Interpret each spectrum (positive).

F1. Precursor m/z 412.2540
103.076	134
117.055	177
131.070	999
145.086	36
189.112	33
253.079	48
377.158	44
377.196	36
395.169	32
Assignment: Likely formula C18H34O9 ([M+NH4]+, ion C18H38NO9+). (p = 0.90). Eluted at 7.1 min.
Peaks:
  131.070 = C6H11O3+
  117.055 = C5H9O3+
  103.076 = C5H11O2+

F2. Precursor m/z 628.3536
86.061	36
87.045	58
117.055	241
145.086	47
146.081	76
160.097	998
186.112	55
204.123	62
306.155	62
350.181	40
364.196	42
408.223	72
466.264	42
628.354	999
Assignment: Best formula C28H53NO14 as [M+H]+; not identified further. Eluted at 6.7 min.
Peaks:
  628.354 = C28H54NO14+ precursor
  466.264 = C21H40NO10+
  408.223 = C18H34NO9+
  364.196 = C16H30NO8+
  350.181 = C15H28NO8+
  306.155 = C13H24NO7+
  204.123 = C9H18NO4+
  186.112 = C9H16NO3+
  160.097 = C7H14NO3+
  146.081 = C6H12NO3+
  145.086 = C7H13O3+
  117.055 = C5H9O3+
  87.045 = C4H7O2+

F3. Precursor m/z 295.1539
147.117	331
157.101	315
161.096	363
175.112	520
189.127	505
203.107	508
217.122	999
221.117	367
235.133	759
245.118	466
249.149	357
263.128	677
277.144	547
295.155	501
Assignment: Ion formula C16H23O5+; adduct and structure open. (p = 1.00). Eluted at 7.3 min.
Peaks:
  295.155 = C16H23O5+ precursor
  277.144 = C16H21O4+ (H2O lost)
  263.128 = C15H19O4+ (CH4O lost)
  249.149 = C15H21O3+ (CH2O2 lost)
  245.118 = C15H17O3+ (CH6O2 lost)
  235.133 = C14H19O3+ (C2H4O2 lost)
  221.117 = C13H17O3+ (C3H6O2 lost)
  217.122 = C14H17O2+ (C2H6O3 lost)
  203.107 = C13H15O2+ (C3H8O3 lost)
  189.127 = C13H17O+
  175.112 = C12H15O+
  161.096 = C11H13O+
  157.101 = C12H13+
  147.117 = C11H15+

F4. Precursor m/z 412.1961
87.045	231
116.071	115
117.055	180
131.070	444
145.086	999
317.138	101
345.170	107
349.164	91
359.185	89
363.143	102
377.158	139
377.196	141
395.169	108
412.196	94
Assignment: Likely formula C20H26O8 ([M+NH4]+, ion C20H30NO8+). (p = 0.93). Eluted at 7.3 min.
Peaks:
  412.196 = C20H30NO8+ precursor
  349.164 = C19H25O6+ (CH5NO2 lost)
  317.138 = C18H21O5+ (C2H9NO3 lost)
  145.086 = C7H13O3+
  131.070 = C6H11O3+
  117.055 = C5H9O3+
  87.045 = C4H7O2+

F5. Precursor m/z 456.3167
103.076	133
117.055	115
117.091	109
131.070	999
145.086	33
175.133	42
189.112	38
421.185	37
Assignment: Likely formula C21H42O9 ([M+NH4]+, ion C21H46NO9+). (p = 0.93). Eluted at 7.1 min.
Peaks:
  175.133 = C9H19O3+
  131.070 = C6H11O3+
  117.091 = C6H13O2+
  117.055 = C5H9O3+
  103.076 = C5H11O2+

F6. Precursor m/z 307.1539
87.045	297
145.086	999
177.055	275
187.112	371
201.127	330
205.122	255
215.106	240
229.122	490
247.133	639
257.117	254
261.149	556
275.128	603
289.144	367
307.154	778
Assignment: Ion formula C17H23O5+; adduct and structure open. (p = 1.00). Eluted at 7.4 min.
Peaks:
  307.154 = C17H23O5+ precursor
  289.144 = C17H21O4+ (H2O lost)
  275.128 = C16H19O4+ (CH4O lost)
  261.149 = C16H21O3+ (CH2O2 lost)
  257.117 = C16H17O3+ (CH6O2 lost)
  247.133 = C15H19O3+ (C2H4O2 lost)
  229.122 = C15H17O2+ (C2H6O3 lost)
  215.106 = C14H15O2+ (C3H8O3 lost)
  205.122 = C13H17O2+
  201.127 = C14H17O+
  187.112 = C13H15O+
  177.055 = C10H9O3+
  145.086 = C7H13O3+
  87.045 = C4H7O2+

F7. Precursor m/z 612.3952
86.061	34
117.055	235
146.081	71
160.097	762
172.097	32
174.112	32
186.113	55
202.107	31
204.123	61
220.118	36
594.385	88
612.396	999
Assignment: Formula C29H57NO12 ([M+H]+), rings plus double bonds: 2. No structure assigned. Eluted at 7.3 min.
Peaks:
  612.396 = C29H58NO12+ precursor
  594.385 = C29H56NO11+ (H2O lost)
  220.118 = C9H18NO5+
  204.123 = C9H18NO4+
  202.107 = C9H16NO4+
  186.113 = C9H16NO3+
  174.112 = C8H16NO3+
  172.097 = C8H14NO3+
  160.097 = C7H14NO3+
  146.081 = C6H12NO3+
  117.055 = C5H9O3+
  86.061 = C4H8NO+

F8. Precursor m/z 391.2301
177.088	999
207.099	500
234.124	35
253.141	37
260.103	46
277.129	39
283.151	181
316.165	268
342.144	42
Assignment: Neutral formula C15H30N6O6 ([M+H]+); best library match Hexa(methoxymethyl)melamine, SMILES COCN(COC)c1nc(N(COC)COC)nc(N(COC)COC)n1. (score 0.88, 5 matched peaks). Eluted at 7.1 min.
Peaks:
  253.141 = C9H21N2O6+
  177.088 = C7H9N6+

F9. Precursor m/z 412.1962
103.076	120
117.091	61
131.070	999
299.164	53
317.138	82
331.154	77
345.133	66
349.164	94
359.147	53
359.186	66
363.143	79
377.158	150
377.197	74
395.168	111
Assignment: Likely formula C20H26O8 ([M+NH4]+, ion C20H30NO8+). (p = 0.97). Eluted at 6.7 min.
Peaks:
  363.143 = C19H23O7+ (CH7NO lost)
  349.164 = C19H25O6+ (CH5NO2 lost)
  345.133 = C19H21O6+ (CH9NO2 lost)
  331.154 = C19H23O5+ (CH7NO3 lost)
  317.138 = C18H21O5+ (C2H9NO3 lost)
  299.164 = C19H23O3+
  131.070 = C6H11O3+
  117.091 = C6H13O2+
  103.076 = C5H11O2+

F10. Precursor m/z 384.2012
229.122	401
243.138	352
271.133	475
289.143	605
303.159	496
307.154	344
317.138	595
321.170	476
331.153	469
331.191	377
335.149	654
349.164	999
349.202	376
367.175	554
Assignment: Likely formula C19H26O7 ([M+NH4]+, ion C19H30NO7+). (p = 0.98). Eluted at 7.1 min.
Peaks:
  367.175 = C19H27O7+ (NH3 lost)
  349.164 = C19H25O6+ (H2O + NH3 lost)
  335.149 = C18H23O6+ (CH7NO lost)
  331.153 = C19H23O5+ (2 H2O + NH3 lost)
  321.170 = C18H25O5+ (CH5NO2 lost)
  317.138 = C18H21O5+ (CH9NO2 lost)
  307.154 = C17H23O5+ (C2H7NO2 lost)
  303.159 = C18H23O4+ (CH7NO3 lost)
  289.143 = C17H21O4+ (C2H9NO3 lost)
  271.133 = C17H19O3+
  243.138 = C16H19O2+

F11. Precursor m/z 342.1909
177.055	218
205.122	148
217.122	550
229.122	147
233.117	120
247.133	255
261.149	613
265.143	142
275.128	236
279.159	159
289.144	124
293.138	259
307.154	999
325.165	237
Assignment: Likely formula C17H24O6 ([M+NH4]+, ion C17H28NO6+). (p = 0.99). Eluted at 7.4 min.
Peaks:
  325.165 = C17H25O6+ (NH3 lost)
  307.154 = C17H23O5+ (H2O + NH3 lost)
  293.138 = C16H21O5+ (CH7NO lost)
  289.144 = C17H21O4+ (2 H2O + NH3 lost)
  279.159 = C16H23O4+ (CH5NO2 lost)
  275.128 = C16H19O4+ (CH9NO2 lost)
  265.143 = C15H21O4+ (C2H7NO2 lost)
  261.149 = C16H21O3+ (CH7NO3 lost)
  247.133 = C15H19O3+ (C2H9NO3 lost)
  233.117 = C14H17O3+
  229.122 = C15H17O2+
  217.122 = C14H17O2+
  205.122 = C13H17O2+
  177.055 = C10H9O3+

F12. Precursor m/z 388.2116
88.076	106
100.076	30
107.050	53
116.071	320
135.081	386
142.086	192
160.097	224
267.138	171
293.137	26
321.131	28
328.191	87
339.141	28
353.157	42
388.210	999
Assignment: Likely formula C22H29NO5 ([M+H]+, ion C22H30NO5+). (p = 0.92). Eluted at 6.7 min.
Peaks:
  388.210 = C22H30NO5+ precursor
  328.191 = C20H26NO3+ (C2H4O2 lost)
  267.138 = C18H19O2+
  160.097 = C7H14NO3+
  142.086 = C7H12NO2+
  135.081 = C9H11O+
  116.071 = C5H10NO2+
  107.050 = C7H7O+
  100.076 = C5H10NO+
  88.076 = C4H10NO+

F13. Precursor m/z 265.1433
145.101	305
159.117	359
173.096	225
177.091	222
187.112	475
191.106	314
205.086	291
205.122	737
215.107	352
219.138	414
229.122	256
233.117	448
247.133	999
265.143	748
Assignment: Ion formula C15H21O4+; adduct and structure open. (p = 1.00). Eluted at 7.3 min.
Peaks:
  265.143 = C15H21O4+ precursor
  247.133 = C15H19O3+ (H2O lost)
  233.117 = C14H17O3+ (CH4O lost)
  229.122 = C15H17O2+ (2 H2O lost)
  219.138 = C14H19O2+ (CH2O2 lost)
  215.107 = C14H15O2+ (CH6O2 lost)
  205.122 = C13H17O2+ (C2H4O2 lost)
  205.086 = C12H13O3+ (C3H8O lost)
  191.106 = C12H15O2+ (C3H6O2 lost)
  187.112 = C13H15O+ (C2H6O3 lost)
  177.091 = C11H13O2+ (C4H8O2 lost)
  173.096 = C12H13O+ (C3H8O3 lost)
  159.117 = C12H15+
  145.101 = C11H13+

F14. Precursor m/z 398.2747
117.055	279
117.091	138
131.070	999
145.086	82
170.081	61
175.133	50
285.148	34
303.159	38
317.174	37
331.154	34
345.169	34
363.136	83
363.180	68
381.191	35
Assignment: Likely formula C18H36O8 ([M+NH4]+, ion C18H40NO8+). (p = 0.98). Eluted at 7.1 min.
Peaks:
  175.133 = C9H19O3+
  170.081 = C8H12NO3+
  145.086 = C7H13O3+
  131.070 = C6H11O3+
  117.091 = C6H13O2+
  117.055 = C5H9O3+
Candidates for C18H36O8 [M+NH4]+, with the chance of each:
  0.07 CCCCOCCOCCOCCOCCOCCOCCC(=O)OC
  0.06 CCCOCCOCCOCCOCCOCCOCCC(=O)OCC (in silico)
  0.87 something else

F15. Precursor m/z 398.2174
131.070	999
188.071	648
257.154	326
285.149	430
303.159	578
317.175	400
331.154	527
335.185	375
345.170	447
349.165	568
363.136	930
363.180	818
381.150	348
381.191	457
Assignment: Ion formula C20H32NO7+; adduct and structure open. (p = 1.00). Eluted at 7.3 min.
Peaks:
  381.191 = C20H29O7+ (NH3 lost)
  363.180 = C20H27O6+ (H2O + NH3 lost)
  349.165 = C19H25O6+ (CH7NO lost)
  345.170 = C20H25O5+ (2 H2O + NH3 lost)
  335.185 = C19H27O5+ (CH5NO2 lost)
  331.154 = C19H23O5+ (CH9NO2 lost)
  317.175 = C19H25O4+ (CH7NO3 lost)
  303.159 = C18H23O4+ (C2H9NO3 lost)
  285.149 = C18H21O3+
  257.154 = C17H21O2+
  188.071 = C11H10NO2+
  131.070 = C6H11O3+

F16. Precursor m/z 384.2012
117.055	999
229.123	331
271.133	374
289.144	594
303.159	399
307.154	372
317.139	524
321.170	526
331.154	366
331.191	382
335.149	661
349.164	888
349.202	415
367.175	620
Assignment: Likely formula C19H26O7 ([M+NH4]+, ion C19H30NO7+). (p = 0.97). Eluted at 7.3 min.
Peaks:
  367.175 = C19H27O7+ (NH3 lost)
  349.164 = C19H25O6+ (H2O + NH3 lost)
  335.149 = C18H23O6+ (CH7NO lost)
  331.154 = C19H23O5+ (2 H2O + NH3 lost)
  321.170 = C18H25O5+ (CH5NO2 lost)
  317.139 = C18H21O5+ (CH9NO2 lost)
  307.154 = C17H23O5+ (C2H7NO2 lost)
  303.159 = C18H23O4+ (CH7NO3 lost)
  289.144 = C17H21O4+ (C2H9NO3 lost)
  271.133 = C17H19O3+
  117.055 = C5H9O3+

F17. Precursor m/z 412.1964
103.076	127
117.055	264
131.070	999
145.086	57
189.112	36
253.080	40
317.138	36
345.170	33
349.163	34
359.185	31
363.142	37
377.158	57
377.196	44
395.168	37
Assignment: Likely formula C20H26O8 ([M+NH4]+, ion C20H30NO8+). (p = 0.94). Eluted at 7.1 min.
Peaks:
  145.086 = C7H13O3+
  131.070 = C6H11O3+
  117.055 = C5H9O3+
  103.076 = C5H11O2+

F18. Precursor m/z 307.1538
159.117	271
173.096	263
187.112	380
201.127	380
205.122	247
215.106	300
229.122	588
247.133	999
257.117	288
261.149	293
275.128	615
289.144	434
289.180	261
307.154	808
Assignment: Ion formula C17H23O5+; adduct and structure open. (p = 1.00). Eluted at 7.3 min.
Peaks:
  307.154 = C17H23O5+ precursor
  289.144 = C17H21O4+ (H2O lost)
  275.128 = C16H19O4+ (CH4O lost)
  261.149 = C16H21O3+ (CH2O2 lost)
  257.117 = C16H17O3+ (CH6O2 lost)
  247.133 = C15H19O3+ (C2H4O2 lost)
  229.122 = C15H17O2+ (C2H6O3 lost)
  215.106 = C14H15O2+ (C3H8O3 lost)
  205.122 = C13H17O2+
  201.127 = C14H17O+
  187.112 = C13H15O+
  173.096 = C12H13O+
  159.117 = C12H15+

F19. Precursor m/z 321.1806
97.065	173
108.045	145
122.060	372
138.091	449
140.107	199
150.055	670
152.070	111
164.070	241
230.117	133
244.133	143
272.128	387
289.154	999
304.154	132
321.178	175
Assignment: Likely formula C17H24N2O4 ([M+H]+, ion C17H25N2O4+). (p = 0.81). Eluted at 6.7 min.
Peaks:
  321.178 = C17H25N2O4+ precursor
  304.154 = C17H22NO4+ (NH3 lost)
  289.154 = C16H21N2O3+ (CH4O lost)
  272.128 = C16H18NO3+ (CH7NO lost)
  244.133 = C15H18NO2+ (C2H7NO2 lost)
  230.117 = C14H16NO2+ (C3H9NO2 lost)
  164.070 = C9H10NO2+
  152.070 = C8H10NO2+
  150.055 = C8H8NO2+
  140.107 = C8H14NO+
  138.091 = C8H12NO+
  122.060 = C7H8NO+
  108.045 = C6H6NO+
  97.065 = C6H9O+

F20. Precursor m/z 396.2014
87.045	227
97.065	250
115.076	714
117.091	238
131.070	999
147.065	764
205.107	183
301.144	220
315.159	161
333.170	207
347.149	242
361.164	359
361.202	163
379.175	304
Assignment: Likely formula C20H26O7 ([M+NH4]+, ion C20H30NO7+). (p = 1.00). Eluted at 7.4 min.
Peaks:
  379.175 = C20H27O7+ (NH3 lost)
  361.164 = C20H25O6+ (H2O + NH3 lost)
  347.149 = C19H23O6+ (CH7NO lost)
  333.170 = C19H25O5+ (CH5NO2 lost)
  315.159 = C19H23O4+ (CH7NO3 lost)
  301.144 = C18H21O4+ (C2H9NO3 lost)
  205.107 = C9H17O5+
  147.065 = C6H11O4+
  131.070 = C6H11O3+
  117.091 = C6H13O2+
  115.076 = C6H11O2+
  97.065 = C6H9O+
  87.045 = C4H7O2+

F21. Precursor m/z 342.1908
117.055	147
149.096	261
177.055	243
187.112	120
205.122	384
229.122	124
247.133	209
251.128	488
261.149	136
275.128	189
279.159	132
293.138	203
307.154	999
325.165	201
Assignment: Likely formula C17H24O6 ([M+NH4]+, ion C17H28NO6+). (p = 0.99). Eluted at 7.2 min.
Peaks:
  325.165 = C17H25O6+ (NH3 lost)
  307.154 = C17H23O5+ (H2O + NH3 lost)
  293.138 = C16H21O5+ (CH7NO lost)
  279.159 = C16H23O4+ (CH5NO2 lost)
  275.128 = C16H19O4+ (CH9NO2 lost)
  261.149 = C16H21O3+ (CH7NO3 lost)
  251.128 = C14H19O4+ (C3H9NO2 lost)
  247.133 = C15H19O3+ (C2H9NO3 lost)
  229.122 = C15H17O2+
  205.122 = C13H17O2+
  187.112 = C13H15O+
  177.055 = C10H9O3+
  149.096 = C10H13O+
  117.055 = C5H9O3+

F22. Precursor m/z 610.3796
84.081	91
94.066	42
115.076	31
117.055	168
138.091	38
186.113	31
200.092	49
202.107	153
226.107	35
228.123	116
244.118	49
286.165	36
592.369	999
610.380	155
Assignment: Best formula C29H55NO12 as [M+H]+; not identified further. Eluted at 7.1 min.
Peaks:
  610.380 = C29H56NO12+ precursor
  592.369 = C29H54NO11+ (H2O lost)
  244.118 = C11H18NO5+
  228.123 = C11H18NO4+
  202.107 = C9H16NO4+
  200.092 = C9H14NO4+
  117.055 = C5H9O3+
  94.066 = C6H8N+
  84.081 = C5H10N+

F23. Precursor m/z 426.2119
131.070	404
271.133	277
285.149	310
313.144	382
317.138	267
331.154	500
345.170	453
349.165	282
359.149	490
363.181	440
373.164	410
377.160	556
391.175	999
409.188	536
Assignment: Likely formula C21H28O8 ([M+NH4]+, ion C21H32NO8+). (p = 0.96). Eluted at 6.9 min.
Peaks:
  391.175 = C21H27O7+ (H2O + NH3 lost)
  377.160 = C20H25O7+ (CH7NO lost)
  373.164 = C21H25O6+ (2 H2O + NH3 lost)
  363.181 = C20H27O6+ (CH5NO2 lost)
  359.149 = C20H23O6+ (CH9NO2 lost)
  349.165 = C19H25O6+ (C2H7NO2 lost)
  345.170 = C20H25O5+ (CH7NO3 lost)
  331.154 = C19H23O5+ (C2H9NO3 lost)
  317.138 = C18H21O5+
  313.144 = C19H21O4+
  285.149 = C18H21O3+
  131.070 = C6H11O3+

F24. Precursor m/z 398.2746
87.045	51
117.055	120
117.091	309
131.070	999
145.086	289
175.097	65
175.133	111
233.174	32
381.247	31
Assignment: Likely formula C18H36O8 ([M+NH4]+, ion C18H40NO8+). (p = 0.95). Eluted at 6.9 min.
Peaks:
  175.133 = C9H19O3+
  175.097 = C8H15O4+
  145.086 = C7H13O3+
  131.070 = C6H11O3+
  117.091 = C6H13O2+
  117.055 = C5H9O3+
  87.045 = C4H7O2+

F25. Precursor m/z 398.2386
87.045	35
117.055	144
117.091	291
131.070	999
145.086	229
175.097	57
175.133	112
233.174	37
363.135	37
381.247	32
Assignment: Likely formula C17H32O9 ([M+NH4]+, ion C17H36NO9+). (p = 0.95). Eluted at 6.9 min.
Peaks:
  175.133 = C9H19O3+
  175.097 = C8H15O4+
  145.086 = C7H13O3+
  131.070 = C6H11O3+
  117.091 = C6H13O2+
  117.055 = C5H9O3+

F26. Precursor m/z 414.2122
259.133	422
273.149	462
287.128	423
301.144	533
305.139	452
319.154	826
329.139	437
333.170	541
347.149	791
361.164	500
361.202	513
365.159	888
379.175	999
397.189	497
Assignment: Likely formula C20H28O8 ([M+NH4]+, ion C20H32NO8+). (p = 0.97). Eluted at 7.4 min.
Peaks:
  379.175 = C20H27O7+ (H2O + NH3 lost)
  365.159 = C19H25O7+ (CH7NO lost)
  347.149 = C19H23O6+ (CH9NO2 lost)
  333.170 = C19H25O5+ (CH7NO3 lost)
  329.139 = C19H21O5+ (CH11NO3 lost)
  319.154 = C18H23O5+ (C2H9NO3 lost)
  305.139 = C17H21O5+
  301.144 = C18H21O4+
  287.128 = C17H19O4+
  273.149 = C17H21O3+

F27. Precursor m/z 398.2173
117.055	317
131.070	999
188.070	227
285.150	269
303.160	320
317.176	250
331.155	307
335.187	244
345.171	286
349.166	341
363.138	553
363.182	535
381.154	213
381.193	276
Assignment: Ion formula C20H32NO7+; adduct and structure open. (p = 1.00). Eluted at 7.2 min.
Peaks:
  335.187 = C19H27O5+ (CH5NO2 lost)
  303.160 = C18H23O4+ (C2H9NO3 lost)
  285.150 = C18H21O3+
  188.070 = C11H10NO2+
  131.070 = C6H11O3+
  117.055 = C5H9O3+

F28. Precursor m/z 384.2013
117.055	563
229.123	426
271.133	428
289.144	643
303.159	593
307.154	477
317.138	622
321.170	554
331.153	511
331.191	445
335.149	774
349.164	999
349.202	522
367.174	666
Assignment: Likely formula C19H26O7 ([M+NH4]+, ion C19H30NO7+). (p = 0.98). Eluted at 7.4 min.
Peaks:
  349.164 = C19H25O6+ (H2O + NH3 lost)
  335.149 = C18H23O6+ (CH7NO lost)
  331.153 = C19H23O5+ (2 H2O + NH3 lost)
  321.170 = C18H25O5+ (CH5NO2 lost)
  317.138 = C18H21O5+ (CH9NO2 lost)
  307.154 = C17H23O5+ (C2H7NO2 lost)
  303.159 = C18H23O4+ (CH7NO3 lost)
  289.144 = C17H21O4+ (C2H9NO3 lost)
  271.133 = C17H19O3+
  117.055 = C5H9O3+

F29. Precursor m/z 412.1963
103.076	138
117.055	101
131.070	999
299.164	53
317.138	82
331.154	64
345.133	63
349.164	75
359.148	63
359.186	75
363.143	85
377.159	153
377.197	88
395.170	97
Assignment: Likely formula C20H26O8 ([M+NH4]+, ion C20H30NO8+). (p = 0.97). Eluted at 6.8 min.
Peaks:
  395.170 = C20H27O8+ (NH3 lost)
  363.143 = C19H23O7+ (CH7NO lost)
  349.164 = C19H25O6+ (CH5NO2 lost)
  345.133 = C19H21O6+ (CH9NO2 lost)
  331.154 = C19H23O5+ (CH7NO3 lost)
  317.138 = C18H21O5+ (C2H9NO3 lost)
  299.164 = C19H23O3+
  131.070 = C6H11O3+
  117.055 = C5H9O3+
  103.076 = C5H11O2+

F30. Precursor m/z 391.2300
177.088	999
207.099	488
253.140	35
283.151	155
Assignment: C15H30N6O6, seen as [M+H]+; assigned to Hexa(methoxymethyl)melamine, COCN(COC)c1nc(N(COC)COC)nc(N(COC)COC)n1. (p = 0.93). Eluted at 6.9 min.
Candidates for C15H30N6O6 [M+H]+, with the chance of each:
  0.93 Hexa(methoxymethyl)melamine, COCN(COC)c1nc(N(COC)COC)nc(N(COC)COC)n1
  0.07 something else

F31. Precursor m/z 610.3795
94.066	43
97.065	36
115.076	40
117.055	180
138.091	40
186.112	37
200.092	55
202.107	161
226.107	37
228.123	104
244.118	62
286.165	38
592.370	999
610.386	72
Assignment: Best formula C29H55NO12 as [M+H]+; not identified further. Eluted at 7.0 min.
Peaks:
  610.386 = C29H56NO12+ precursor
  592.370 = C29H54NO11+ (H2O lost)
  244.118 = C11H18NO5+
  228.123 = C11H18NO4+
  202.107 = C9H16NO4+
  200.092 = C9H14NO4+
  117.055 = C5H9O3+
  115.076 = C6H11O2+
  94.066 = C6H8N+

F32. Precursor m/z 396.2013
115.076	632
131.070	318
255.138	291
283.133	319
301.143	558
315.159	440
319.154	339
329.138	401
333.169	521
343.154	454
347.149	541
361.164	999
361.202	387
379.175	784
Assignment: Likely formula C20H26O7 ([M+NH4]+, ion C20H30NO7+). (p = 0.95). Eluted at 6.9 min.
Peaks:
  379.175 = C20H27O7+ (NH3 lost)
  361.164 = C20H25O6+ (H2O + NH3 lost)
  347.149 = C19H23O6+ (CH7NO lost)
  343.154 = C20H23O5+ (2 H2O + NH3 lost)
  333.169 = C19H25O5+ (CH5NO2 lost)
  329.138 = C19H21O5+ (CH9NO2 lost)
  319.154 = C18H23O5+ (C2H7NO2 lost)
  315.159 = C19H23O4+ (CH7NO3 lost)
  301.143 = C18H21O4+ (C2H9NO3 lost)
  283.133 = C18H19O3+
  255.138 = C17H19O2+
  131.070 = C6H11O3+
  115.076 = C6H11O2+

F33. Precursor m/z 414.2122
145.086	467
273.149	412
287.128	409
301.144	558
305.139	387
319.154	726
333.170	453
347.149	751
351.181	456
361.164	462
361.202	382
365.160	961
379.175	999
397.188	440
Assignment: Likely formula C20H28O8 ([M+NH4]+, ion C20H32NO8+). (p = 0.95). Eluted at 7.3 min.
Peaks:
  379.175 = C20H27O7+ (H2O + NH3 lost)
  365.160 = C19H25O7+ (CH7NO lost)
  351.181 = C19H27O6+ (CH5NO2 lost)
  347.149 = C19H23O6+ (CH9NO2 lost)
  333.170 = C19H25O5+ (CH7NO3 lost)
  319.154 = C18H23O5+ (C2H9NO3 lost)
  305.139 = C17H21O5+
  301.144 = C18H21O4+
  287.128 = C17H19O4+
  273.149 = C17H21O3+
  145.086 = C7H13O3+

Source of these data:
Source given for the study: environmental samples
MS platform: Q Exactive
Preparation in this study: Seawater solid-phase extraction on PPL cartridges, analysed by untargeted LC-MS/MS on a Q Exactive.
This injection: material: coastal sea water DOM; extract: PPL solid-phase extraction
Data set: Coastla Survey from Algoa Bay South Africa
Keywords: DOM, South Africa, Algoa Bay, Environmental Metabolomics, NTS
